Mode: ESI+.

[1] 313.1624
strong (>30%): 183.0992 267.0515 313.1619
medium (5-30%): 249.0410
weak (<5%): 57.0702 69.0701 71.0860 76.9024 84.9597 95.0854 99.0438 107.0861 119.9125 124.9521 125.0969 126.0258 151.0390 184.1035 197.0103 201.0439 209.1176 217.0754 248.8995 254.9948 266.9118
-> Ion C14H26NaO6+, likely [M+Na]+ of C14H26O6; structure open. Eluted at 0.9 min.
Peak formulas, by exact mass: m/z 313.1619 C14H26NaO6+ precursor | m/z 183.0992 C8H16NaO3+ | m/z 151.0390 C8H7O3+ | m/z 71.0860 C5H11+
Structure candidates for C14H26O6 [M+Na]+, most likely first: ascr#14, CC(CCCCCC(=O)O)OC1OC(C)C(O)CC1O: 0.06 | oscr#14, CC1OC(OCCCCCCCC(=O)O)C(O)CC1O: 0.05 | something else: 0.89

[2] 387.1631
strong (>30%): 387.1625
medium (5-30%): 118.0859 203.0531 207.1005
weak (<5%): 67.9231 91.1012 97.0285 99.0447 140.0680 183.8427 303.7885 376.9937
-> Ion C16H28NaO9+, likely [M+Na]+ of C16H28O9; structure open. Eluted at 1.5 min.
Peak formulas, by exact mass: m/z 387.1625 C16H28NaO9+ precursor | m/z 207.1005 C10H16NaO3+ | m/z 203.0531 C6H12NaO6+ | m/z 99.0447 C5H7O2+ | m/z 97.0285 C5H5O2+

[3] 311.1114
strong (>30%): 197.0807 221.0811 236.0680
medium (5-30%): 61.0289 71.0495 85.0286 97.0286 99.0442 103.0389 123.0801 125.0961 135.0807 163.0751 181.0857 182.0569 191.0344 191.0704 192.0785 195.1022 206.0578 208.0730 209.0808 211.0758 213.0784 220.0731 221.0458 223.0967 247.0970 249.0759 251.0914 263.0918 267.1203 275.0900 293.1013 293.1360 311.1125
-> Composition C15H19O7+; not identified further. Eluted at 1.8 min.
Peak formulas, by exact mass: m/z 311.1125 C15H19O7+ precursor | m/z 293.1013 C15H17O6+ | m/z 263.0918 C14H15O5+ | m/z 251.0914 C13H15O5+ | m/z 249.0759 C13H13O5+ | m/z 247.0970 C14H15O4+ | m/z 236.0680 C12H12O5+• | m/z 223.0967 C12H15O4+ | m/z 221.0811 C12H13O4+ | m/z 221.0458 C11H9O5+ | m/z 220.0731 C12H12O4+• | m/z 211.0758 C14H11O2+ | m/z 209.0808 C11H13O4+ | m/z 206.0578 C11H10O4+• | m/z 197.0807 C10H13O4+ | m/z 195.1022 C11H15O3+ | m/z 192.0785 C11H12O3+• | m/z 191.0704 C11H11O3+ | m/z 191.0344 C10H7O4+ | m/z 181.0857 C10H13O3+ | m/z 163.0751 C10H11O2+ | m/z 135.0807 C9H11O+ | m/z 103.0389 C4H7O3+ | m/z 99.0442 C5H7O2+ | m/z 97.0286 C5H5O2+ | m/z 85.0286 C4H5O2+ | m/z 71.0495 C4H7O+ | m/z 61.0289 C2H5O2+

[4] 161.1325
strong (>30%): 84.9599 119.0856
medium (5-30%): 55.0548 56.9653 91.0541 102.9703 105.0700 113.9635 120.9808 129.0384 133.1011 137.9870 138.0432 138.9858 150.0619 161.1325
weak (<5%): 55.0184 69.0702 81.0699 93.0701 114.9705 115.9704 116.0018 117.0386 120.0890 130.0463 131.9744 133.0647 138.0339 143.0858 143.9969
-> Composition C12H17+; not identified further. Eluted at 2.0 min.
Peak formulas, by exact mass: m/z 161.1325 C12H17+ precursor | m/z 119.0856 C9H11+ | m/z 105.0700 C8H9+ | m/z 91.0541 C7H7+ | m/z 69.0702 C5H9+ | m/z 55.0548 C4H7+

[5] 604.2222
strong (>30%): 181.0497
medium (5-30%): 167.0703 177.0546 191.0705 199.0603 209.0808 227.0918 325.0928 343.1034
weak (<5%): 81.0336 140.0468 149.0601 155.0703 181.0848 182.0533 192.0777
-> Ion C26H38NO15+, likely [M+NH4]+ of C26H34O15; structure open. Likely class: Tannins. Eluted at 2.1 min.
Peak formulas, by exact mass: m/z 343.1034 C15H19O9+ | m/z 325.0928 C15H17O8+ | m/z 227.0918 C11H15O5+ | m/z 209.0808 C11H13O4+ | m/z 199.0603 C9H11O5+ | m/z 191.0705 C11H11O3+ | m/z 181.0497 C9H9O4+ | m/z 177.0546 C10H9O3+ | m/z 167.0703 C9H11O3+ | m/z 155.0703 C8H11O3+ | m/z 149.0601 C9H9O2+
Structure candidates for C26H34O15 [M+NH4]+, most likely first: COc1cc(C(=O)OCC2OC(OC(CO)C(O)c3cc(OC)c(O)c(OC)c3)C(O)C(O)C2O)cc(OC)c1O: 0.45 | COc1cc(C(=O)OCC2OC(Oc3c(OC)cc(C(O)C(O)CO)cc3OC)C(O)C(O)C2O)cc(OC)c1O (in silico): 0.10 | something else: 0.45

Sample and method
Sample origin: Homo sapiens
Instrument: Q Exactive
Study design: Metabolomics of human urine, feces and swabs of skin, oral, nasal, anal and vaginal sites from women living along an urbanization gradient, from jungle villages to the city. The design compares rural and urban living within each body site.
Preparation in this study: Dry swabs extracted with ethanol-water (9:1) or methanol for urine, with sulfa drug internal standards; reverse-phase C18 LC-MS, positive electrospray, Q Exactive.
Clinical group: healthy
Material: nasal cavity
Method: C18 positive ESI, Q Exactive
Extract: ethanol-water (9:1)
Dataset: Amerindians UrbanizationGradient
Keywords: feces, urine, skin, urban
